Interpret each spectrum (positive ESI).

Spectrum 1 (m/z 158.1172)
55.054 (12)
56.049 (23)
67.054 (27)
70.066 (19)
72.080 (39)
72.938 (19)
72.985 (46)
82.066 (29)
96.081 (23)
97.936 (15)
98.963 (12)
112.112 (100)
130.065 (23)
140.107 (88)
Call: Composition C8H16NO2+; not identified further. Confidence 0.99.
Peak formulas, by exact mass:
  55.054 C4H7+
  56.049 C3H6N+
  67.054 C5H7+
  72.080 C4H10N+
  96.081 C6H10N+
  112.112 C7H14N+
  140.107 C8H14NO+

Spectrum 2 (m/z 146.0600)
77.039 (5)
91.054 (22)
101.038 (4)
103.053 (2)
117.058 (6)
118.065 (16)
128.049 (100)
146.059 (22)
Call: Composition C9H8NO+; not identified further. Class: Isoquinolines and derivatives. Confidence 1.00.
Peak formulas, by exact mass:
  77.039 C6H5+
  91.054 C7H7+
  101.038 C8H5+
  118.065 C8H8N+
  128.049 C9H6N+
  146.059 precursor

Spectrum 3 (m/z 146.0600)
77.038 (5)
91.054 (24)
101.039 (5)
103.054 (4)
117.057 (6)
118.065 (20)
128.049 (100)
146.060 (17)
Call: Composition C9H8NO+; not identified further. Class: Isoquinolines and derivatives. Confidence 1.00.
Peak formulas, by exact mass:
  77.038 C6H5+
  91.054 C7H7+
  101.039 C8H5+
  103.054 C8H7+
  118.065 C8H8N+
  128.049 C9H6N+
  146.060 precursor

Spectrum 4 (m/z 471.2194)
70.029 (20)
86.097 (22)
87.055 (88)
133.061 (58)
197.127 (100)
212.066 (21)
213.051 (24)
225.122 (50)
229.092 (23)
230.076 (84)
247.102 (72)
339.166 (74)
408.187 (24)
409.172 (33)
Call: Composition C19H31N6O8+; not identified further. Class: Polypeptides. Confidence 0.99.
Peak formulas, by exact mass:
  70.029 C3H4NO+
  86.097 C5H12N+
  87.055 C3H7N2O+
  133.061 C4H9N2O3+
  197.127 C10H17N2O2+
  212.066 C8H10N3O4+
  225.122 C11H17N2O3+
  230.076 C8H12N3O5+
  247.102 C8H15N4O5+
  339.166 C15H23N4O5+
  408.187 C18H26N5O6+
  409.172 C18H25N4O7+

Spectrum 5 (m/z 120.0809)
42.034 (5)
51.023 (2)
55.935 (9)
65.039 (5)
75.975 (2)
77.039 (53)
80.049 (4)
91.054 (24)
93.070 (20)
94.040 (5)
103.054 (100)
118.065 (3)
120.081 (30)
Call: Composition C8H10N+; not identified further. Confidence 1.00.
Peak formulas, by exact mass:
  42.034 C2H4N+
  77.039 C6H5+
  91.054 C7H7+
  93.070 C7H9+
  103.054 C8H7+
  120.081 precursor

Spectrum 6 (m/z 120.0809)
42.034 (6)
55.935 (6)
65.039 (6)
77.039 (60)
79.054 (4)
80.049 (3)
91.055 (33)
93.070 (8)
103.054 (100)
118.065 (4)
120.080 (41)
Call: Composition C8H10N+; not identified further. Confidence 1.00.
Peak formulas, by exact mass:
  42.034 C2H4N+
  65.039 C5H5+
  77.039 C6H5+
  91.055 C7H7+
  93.070 C7H9+
  103.054 C8H7+
  120.080 precursor

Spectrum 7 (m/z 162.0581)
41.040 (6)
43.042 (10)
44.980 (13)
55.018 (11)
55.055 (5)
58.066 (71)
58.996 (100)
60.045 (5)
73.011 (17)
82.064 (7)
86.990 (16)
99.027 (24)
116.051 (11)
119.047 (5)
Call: C6H12NO2S+; most likely C6H11NO2S as [M+H]+. No structure assigned. Class: Carboxylic acids and derivatives. Confidence 0.96.
Possible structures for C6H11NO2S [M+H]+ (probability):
  CC1(C)NC(C(=O)O)CS1 29%
  2-ethyl-1,3-thiazolidine-4-carboxylic acid, CCC1NC(C(=O)O)CS1 24%
  6-methylthiomorpholine-3-carboxylic acid, CC1CNC(C(=O)O)CS1 4%
  something else 43%
Peak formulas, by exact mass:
  55.018 C3H3O+
  55.055 C4H7+
  58.066 C3H8N+
  58.996 C2H3S+
  60.045 C2H6NO+
  73.011 C3H5S+
  82.064 C5H8N+
  86.990 C3H3OS+
  99.027 C5H7S+

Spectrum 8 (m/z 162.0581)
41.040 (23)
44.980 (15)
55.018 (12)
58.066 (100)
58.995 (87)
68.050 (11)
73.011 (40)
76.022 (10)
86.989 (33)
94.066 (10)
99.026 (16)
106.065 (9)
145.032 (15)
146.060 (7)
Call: C6H12NO2S+; most likely C6H11NO2S as [M+H]+. No structure assigned. Class: Carboxylic acids and derivatives. Confidence 0.93.
Possible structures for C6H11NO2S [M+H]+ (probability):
  CC1(C)NC(C(=O)O)CS1 29%
  2-ethyl-1,3-thiazolidine-4-carboxylic acid, CCC1NC(C(=O)O)CS1 24%
  6-methylthiomorpholine-3-carboxylic acid, CC1CNC(C(=O)O)CS1 4%
  something else 43%
Peak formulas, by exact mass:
  44.980 CHS+
  55.018 C3H3O+
  58.066 C3H8N+
  58.995 C2H3S+
  68.050 C4H6N+
  73.011 C3H5S+
  76.022 C2H6NS+
  86.989 C3H3OS+
  99.026 C5H7S+
  145.032 C6H9O2S+

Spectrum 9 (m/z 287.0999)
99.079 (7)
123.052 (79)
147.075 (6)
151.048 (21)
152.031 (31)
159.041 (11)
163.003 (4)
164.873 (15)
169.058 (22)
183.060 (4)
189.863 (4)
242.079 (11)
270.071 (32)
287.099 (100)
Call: [M+Na]+ of C13H16N2O4: Phenylacetylglutamine, NC(=O)CCC(NC(=O)Cc1ccccc1)C(=O)O. Class: Carboxylic acids and derivatives. Confidence 0.90.
Possible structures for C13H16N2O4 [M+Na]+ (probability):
  Phenylacetylglutamine, NC(=O)CCC(NC(=O)Cc1ccccc1)C(=O)O 90%
  something else 10%
Peak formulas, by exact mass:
  99.079 C6H11O+
  123.052 C4H8N2NaO+
  147.075 C5H11N2O3+
  151.048 C5H8N2NaO2+
  152.031 C5H7NNaO3+
  159.041 C8H8NaO2+
  169.058 C5H10N2NaO3+
  242.079 C12H13NNaO3+
  287.099 precursor

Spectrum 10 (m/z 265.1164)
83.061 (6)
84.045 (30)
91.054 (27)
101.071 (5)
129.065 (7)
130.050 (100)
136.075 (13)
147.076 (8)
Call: [M+H]+ of C13H16N2O4: Phenylacetylglutamine, NC(=O)CCC(NC(=O)Cc1ccccc1)C(=O)O. Class: Carboxylic acids and derivatives. Confidence 0.96.
Possible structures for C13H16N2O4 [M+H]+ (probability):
  Phenylacetylglutamine, NC(=O)CCC(NC(=O)Cc1ccccc1)C(=O)O 96%
  something else 4%
Peak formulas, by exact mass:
  83.061 C4H7N2+
  84.045 C4H6NO+
  91.054 C7H7+ benzyl/tropylium
  101.071 C4H9N2O+
  129.065 C5H9N2O2+
  130.050 C5H8NO3+
  136.075 C8H10NO+
  147.076 C5H11N2O3+

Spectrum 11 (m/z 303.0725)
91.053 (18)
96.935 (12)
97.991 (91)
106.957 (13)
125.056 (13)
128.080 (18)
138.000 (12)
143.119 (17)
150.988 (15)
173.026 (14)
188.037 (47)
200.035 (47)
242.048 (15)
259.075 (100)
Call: Unassigned.

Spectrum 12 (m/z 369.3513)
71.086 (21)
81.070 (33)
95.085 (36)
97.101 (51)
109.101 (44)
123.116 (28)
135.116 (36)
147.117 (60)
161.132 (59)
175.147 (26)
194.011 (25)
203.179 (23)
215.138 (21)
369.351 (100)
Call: Level 4: C27H45+.
Peak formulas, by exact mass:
  71.086 C5H11+
  81.070 C6H9+
  95.085 C7H11+
  97.101 C7H13+
  109.101 C8H13+
  123.116 C9H15+
  135.116 C10H15+
  147.117 C11H15+
  161.132 C12H17+
  175.147 C13H19+
  203.179 C15H23+
  369.351 precursor

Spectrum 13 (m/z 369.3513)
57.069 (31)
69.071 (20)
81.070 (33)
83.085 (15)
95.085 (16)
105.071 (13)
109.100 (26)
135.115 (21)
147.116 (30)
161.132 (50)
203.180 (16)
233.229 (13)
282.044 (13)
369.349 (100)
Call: Formula only (level 4): ion C27H45+; adduct uncertain.
Peak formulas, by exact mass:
  57.069 C4H9+
  69.071 C5H9+
  81.070 C6H9+
  83.085 C6H11+
  95.085 C7H11+
  109.100 C8H13+
  147.116 C11H15+
  161.132 C12H17+
  369.349 precursor

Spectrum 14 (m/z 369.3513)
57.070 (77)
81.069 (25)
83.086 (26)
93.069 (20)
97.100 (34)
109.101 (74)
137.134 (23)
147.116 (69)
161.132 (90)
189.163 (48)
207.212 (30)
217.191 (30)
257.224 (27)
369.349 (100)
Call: Formula only (level 4): ion C27H45+; adduct uncertain.
Peak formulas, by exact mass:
  57.070 C4H9+
  81.069 C6H9+
  83.086 C6H11+
  93.069 C7H9+
  97.100 C7H13+
  109.101 C8H13+
  147.116 C11H15+
  161.132 C12H17+
  189.163 C14H21+
  369.349 precursor

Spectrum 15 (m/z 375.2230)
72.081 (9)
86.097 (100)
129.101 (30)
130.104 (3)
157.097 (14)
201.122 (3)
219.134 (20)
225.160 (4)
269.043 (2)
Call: C16H31N4O6+; most likely C16H30N4O6 as [M+H]+. No structure assigned. Class: Polypeptides. Confidence 0.99.
Possible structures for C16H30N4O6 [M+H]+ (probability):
  CC(C)CC(NC(=O)C(NC(=O)CN)C(C)C)C(=O)NC(CO)C(=O)O (in silico) 6%
  CCC(C)C(NC(=O)C(NC(=O)CN)C(C)C)C(=O)NC(CO)C(=O)O (in silico) 4%
  something else 90%
Peak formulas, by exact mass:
  72.081 C4H10N+
  86.097 C5H12N+
  129.101 C6H13N2O+
  157.097 C7H13N2O2+
  219.134 C9H19N2O4+

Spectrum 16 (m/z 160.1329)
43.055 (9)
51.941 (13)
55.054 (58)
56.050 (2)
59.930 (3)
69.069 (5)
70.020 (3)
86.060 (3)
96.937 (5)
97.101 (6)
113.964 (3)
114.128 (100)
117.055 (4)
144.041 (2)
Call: Composition C8H18NO2+; not identified further. Class: Carboxylic acids and derivatives. Confidence 1.00.
Peak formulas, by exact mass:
  43.055 C3H7+
  55.054 C4H7+
  69.069 C5H9+
  97.101 C7H13+
  114.128 C7H16N+

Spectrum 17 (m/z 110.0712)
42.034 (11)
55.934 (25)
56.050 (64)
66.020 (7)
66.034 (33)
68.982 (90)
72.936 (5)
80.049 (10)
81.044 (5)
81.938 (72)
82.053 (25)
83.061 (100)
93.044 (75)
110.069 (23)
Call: C5H8N3+; most likely C5H7N3 as [M+H]+. No structure assigned. Confidence 0.95.
Possible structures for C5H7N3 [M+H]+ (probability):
  2-(1H-imidazol-5-yl)ethenamine, NC=Cc1cnc[nH]1 13%
  3,4-diaminopyridine, N=c1cc[nH]cc1N 5%
  something else 82%
Peak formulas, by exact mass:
  42.034 C2H4N+
  56.050 C3H6N+
  66.034 C4H4N+
  81.044 C4H5N2+
  83.061 C4H7N2+
  93.044 C5H5N2+

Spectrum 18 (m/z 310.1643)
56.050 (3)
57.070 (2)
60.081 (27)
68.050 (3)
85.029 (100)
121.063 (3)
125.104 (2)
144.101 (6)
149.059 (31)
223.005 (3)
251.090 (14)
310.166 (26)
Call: Composition C16H24NO5+; not identified further. Confidence 0.94.
Peak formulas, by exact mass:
  60.081 C3H10N+
  85.029 C4H5O2+
  144.101 C7H14NO2+
  149.059 C9H9O2+
  251.090 C13H15O5+
  310.166 precursor

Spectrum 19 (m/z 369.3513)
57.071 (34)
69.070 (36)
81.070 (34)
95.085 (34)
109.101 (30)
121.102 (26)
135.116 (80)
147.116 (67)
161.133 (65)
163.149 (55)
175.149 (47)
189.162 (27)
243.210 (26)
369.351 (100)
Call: Composition C27H45+; not identified further. Confidence 1.00.
Peak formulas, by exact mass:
  57.071 C4H9+
  69.070 C5H9+
  81.070 C6H9+
  95.085 C7H11+
  109.101 C8H13+
  135.116 C10H15+
  147.116 C11H15+
  161.133 C12H17+
  189.162 C14H21+
  243.210 C18H27+
  369.351 precursor

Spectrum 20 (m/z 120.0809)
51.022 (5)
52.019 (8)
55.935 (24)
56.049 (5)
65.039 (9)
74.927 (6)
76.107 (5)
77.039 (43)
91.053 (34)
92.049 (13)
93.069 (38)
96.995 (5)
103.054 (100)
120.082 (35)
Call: Composition C8H10N+; not identified further. May be an in-source fragment. Confidence 1.00.
Peak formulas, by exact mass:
  51.022 C4H3+
  52.019 C3H2N+
  56.049 C3H6N+
  65.039 C5H5+
  77.039 C6H5+
  91.053 C7H7+
  92.049 C6H6N+
  93.069 C7H9+
  103.054 C8H7+
  120.082 precursor

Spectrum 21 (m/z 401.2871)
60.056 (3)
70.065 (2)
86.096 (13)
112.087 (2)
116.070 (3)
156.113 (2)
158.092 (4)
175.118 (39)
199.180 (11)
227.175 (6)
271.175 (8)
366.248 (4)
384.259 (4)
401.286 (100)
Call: [M+H]+ of C18H36N6O4: isoleucylleucylarginine, CCC(C)C(N)C(=O)NC(CC(C)C)C(=O)NC(CCCN=C(N)N)C(=O)O, or an isomer much like it. Class: Polypeptides. Confidence 0.96.
Possible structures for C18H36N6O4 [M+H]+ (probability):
  leucylleucylarginine, CC(C)CC(N)C(=O)NC(CC(C)C)C(=O)NC(CCCN=C(N)N)C(=O)O 30%
  isoleucylleucylarginine, CCC(C)C(N)C(=O)NC(CC(C)C)C(=O)NC(CCCN=C(N)N)C(=O)O 4%
  leucylisoleucylarginine, CCC(C)C(NC(=O)C(N)CC(C)C)C(=O)NC(CCCN=C(N)N)C(=O)O 3%
  something else 63%
Peak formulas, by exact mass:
  70.065 C4H8N+
  86.096 C5H12N+
  112.087 C5H10N3+
  116.070 C5H10NO2+
  156.113 C7H14N3O+
  158.092 C6H12N3O2+
  175.118 C6H15N4O2+
  199.180 C11H23N2O+
  227.175 C12H23N2O2+
  271.175 C12H23N4O3+
  366.248 C18H32N5O3+
  384.259 C18H34N5O4+
  401.286 precursor

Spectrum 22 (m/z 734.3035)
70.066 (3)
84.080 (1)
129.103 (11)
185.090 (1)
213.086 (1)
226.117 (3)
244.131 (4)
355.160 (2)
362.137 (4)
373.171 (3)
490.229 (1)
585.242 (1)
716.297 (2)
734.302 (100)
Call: C29H48N7O13S+; most likely C29H47N7O13S as [M+H]+. No structure assigned. Confidence 0.93.
Peak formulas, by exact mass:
  70.066 C4H8N+
  84.080 C5H10N+
  129.103 C6H13N2O+
  185.090 C6H11N5O2+•
  213.086 C9H13N2O4+
  244.131 C13H16N4O+•
  734.302 precursor

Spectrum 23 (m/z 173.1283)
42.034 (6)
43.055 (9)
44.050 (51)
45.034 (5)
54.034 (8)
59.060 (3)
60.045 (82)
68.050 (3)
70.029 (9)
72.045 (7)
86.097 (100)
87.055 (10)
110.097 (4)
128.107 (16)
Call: Composition C8H17N2O2+; not identified further. Confidence 0.95.
Peak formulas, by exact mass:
  42.034 C2H4N+
  43.055 C3H7+
  44.050 C2H6N+
  45.034 C2H5O+
  54.034 C3H4N+
  60.045 C2H6NO+
  70.029 C3H4NO+
  72.045 C3H6NO+
  86.097 C5H12N+
  87.055 C3H7N2O+
  128.107 C7H14NO+

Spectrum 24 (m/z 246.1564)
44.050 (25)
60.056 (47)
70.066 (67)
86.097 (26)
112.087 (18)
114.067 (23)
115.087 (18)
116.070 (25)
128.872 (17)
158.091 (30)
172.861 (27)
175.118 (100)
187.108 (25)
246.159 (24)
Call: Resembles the [M+H]+ spectrum of 2-(2-amino-5-carbamimidamidopentanamido)-3-methylpentanoic acid (CCC(C)C(NC(=O)C(N)CCCN=C(N)N)C(=O)O, m/z 288.2030); the precursor differs by -C3H6. Formula C9H19N5O3, [M+H]+. The link is tentative.
Peak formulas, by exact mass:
  44.050 C2H6N+
  70.066 C4H8N+
  86.097 C5H12N+
  112.087 C5H10N3+
  114.067 C4H8N3O+
  115.087 C5H11N2O+
  116.070 C5H10NO2+
  158.091 C6H12N3O2+
  175.118 C6H15N4O2+
  187.108 C8H15N2O3+

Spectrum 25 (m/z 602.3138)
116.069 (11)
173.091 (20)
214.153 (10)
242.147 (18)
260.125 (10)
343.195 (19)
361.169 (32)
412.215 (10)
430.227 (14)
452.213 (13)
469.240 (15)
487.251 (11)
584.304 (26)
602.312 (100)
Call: C25H44N7O10+; most likely C25H43N7O10 as [M+H]+. No structure assigned. Class: Carboxylic acids and derivatives. Confidence 0.96.
Peak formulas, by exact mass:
  173.091 C7H13N2O3+
  242.147 C9H18N6O2+•
  260.125 C11H14N7O+
  343.195 C14H31O9+
  452.213 C20H30N5O7+
  584.304 C25H42N7O9+
  602.312 precursor

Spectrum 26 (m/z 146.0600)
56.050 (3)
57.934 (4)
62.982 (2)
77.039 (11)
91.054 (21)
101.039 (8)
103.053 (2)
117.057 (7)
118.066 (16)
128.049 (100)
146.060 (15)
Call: Composition C9H8NO+; not identified further. Class: Isoquinolines and derivatives. Confidence 1.00.
Peak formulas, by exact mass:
  77.039 C6H5+
  91.054 C7H7+
  101.039 C8H5+
  118.066 C8H8N+
  128.049 C9H6N+
  146.060 precursor

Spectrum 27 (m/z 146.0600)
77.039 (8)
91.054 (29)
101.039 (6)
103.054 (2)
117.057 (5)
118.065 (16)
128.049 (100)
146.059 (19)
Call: Composition C9H8NO+; not identified further. Class: Isoquinolines and derivatives. Confidence 1.00.
Peak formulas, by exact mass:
  77.039 C6H5+
  91.054 C7H7+
  101.039 C8H5+
  118.065 C8H8N+
  128.049 C9H6N+
  146.059 precursor

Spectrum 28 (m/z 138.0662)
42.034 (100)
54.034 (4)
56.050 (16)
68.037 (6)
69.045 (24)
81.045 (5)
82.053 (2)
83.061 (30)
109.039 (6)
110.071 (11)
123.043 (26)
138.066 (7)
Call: Composition C6H8N3O+; not identified further. Confidence 1.00.
Peak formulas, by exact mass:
  42.034 C2H4N+
  56.050 C3H6N+
  69.045 C3H5N2+
  81.045 C4H5N2+
  83.061 C4H7N2+
  109.039 C5H5N2O+
  110.071 C5H8N3+
  123.043 C5H5N3O+•
  138.066 precursor

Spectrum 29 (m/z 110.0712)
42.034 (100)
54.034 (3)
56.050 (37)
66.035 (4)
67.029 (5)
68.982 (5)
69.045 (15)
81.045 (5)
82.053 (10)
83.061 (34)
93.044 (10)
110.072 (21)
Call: Composition C5H8N3+; not identified further. May be an in-source fragment. Confidence 0.99.
Peak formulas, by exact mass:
  42.034 C2H4N+
  56.050 C3H6N+
  67.029 C3H3N2+
  69.045 C3H5N2+
  81.045 C4H5N2+
  83.061 C4H7N2+
  93.044 C5H5N2+
  110.072 precursor

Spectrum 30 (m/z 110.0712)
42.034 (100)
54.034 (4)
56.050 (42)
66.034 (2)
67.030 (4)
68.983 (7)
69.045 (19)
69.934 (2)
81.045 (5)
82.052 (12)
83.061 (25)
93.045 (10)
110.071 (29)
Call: Composition C5H8N3+; not identified further. May be an in-source fragment. Confidence 0.99.
Peak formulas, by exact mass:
  42.034 C2H4N+
  56.050 C3H6N+
  69.045 C3H5N2+
  81.045 C4H5N2+
  83.061 C4H7N2+
  93.045 C5H5N2+
  110.071 precursor

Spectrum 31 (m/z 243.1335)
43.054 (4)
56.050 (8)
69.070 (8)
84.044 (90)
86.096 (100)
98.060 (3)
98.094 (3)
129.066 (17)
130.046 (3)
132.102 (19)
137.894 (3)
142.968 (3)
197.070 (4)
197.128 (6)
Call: Composition C11H19N2O4+; not identified further. Class: Carboxylic acids and derivatives. Confidence 1.00.
Peak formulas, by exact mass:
  43.054 C3H7+
  56.050 C3H6N+
  69.070 C5H9+
  84.044 C4H6NO+
  86.096 C5H12N+
  129.066 C5H9N2O2+
  132.102 C6H14NO2+
  197.128 C10H17N2O2+

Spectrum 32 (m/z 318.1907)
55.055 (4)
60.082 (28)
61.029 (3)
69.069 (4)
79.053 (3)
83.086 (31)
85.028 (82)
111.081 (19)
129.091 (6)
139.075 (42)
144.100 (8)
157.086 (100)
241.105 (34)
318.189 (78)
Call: acylcarnitine; CAR 8:1;O2; C15H27NO6; [M+H]+. The places of the oxygens and of any double bond are not determined.
Peak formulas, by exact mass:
  60.082 C3H10N+
  83.086 C6H11+
  85.028 C4H5O2+
  111.081 C7H11O+
  129.091 C7H13O2+
  139.075 C8H11O2+
  157.086 C8H13O3+
  318.189 precursor

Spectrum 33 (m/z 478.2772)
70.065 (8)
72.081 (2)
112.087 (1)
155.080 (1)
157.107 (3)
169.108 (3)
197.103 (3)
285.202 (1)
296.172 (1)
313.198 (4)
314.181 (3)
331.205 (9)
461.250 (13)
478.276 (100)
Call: C22H36N7O5+; most likely C22H35N7O5 as [M+H]+. No structure assigned. Class: Polypeptides. Confidence 0.96.
Possible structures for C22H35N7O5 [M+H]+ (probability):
  CC(C)C(NC(=O)CNC(=O)C(N)CCCNC(=N)N)C(=O)NC(Cc1ccccc1)C(=O)O (in silico) 22%
  something else 78%
Peak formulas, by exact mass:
  70.065 C4H8N+
  72.081 C4H10N+
  112.087 C5H10N3+
  155.080 C5H9N5O+•
  169.108 C7H13N4O+
  197.103 C8H13N4O2+
  285.202 C12H25N6O2+
  296.172 C13H22N5O3+
  313.198 C13H25N6O3+
  314.181 C13H24N5O4+
  461.250 C22H33N6O5+
  478.276 precursor

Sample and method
Organism or sample type: Homo sapiens
Mass spectrometer: 6545 Q-TOF LC/MS
Project: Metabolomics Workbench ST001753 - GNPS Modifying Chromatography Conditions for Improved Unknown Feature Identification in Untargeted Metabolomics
Tags: GNPS
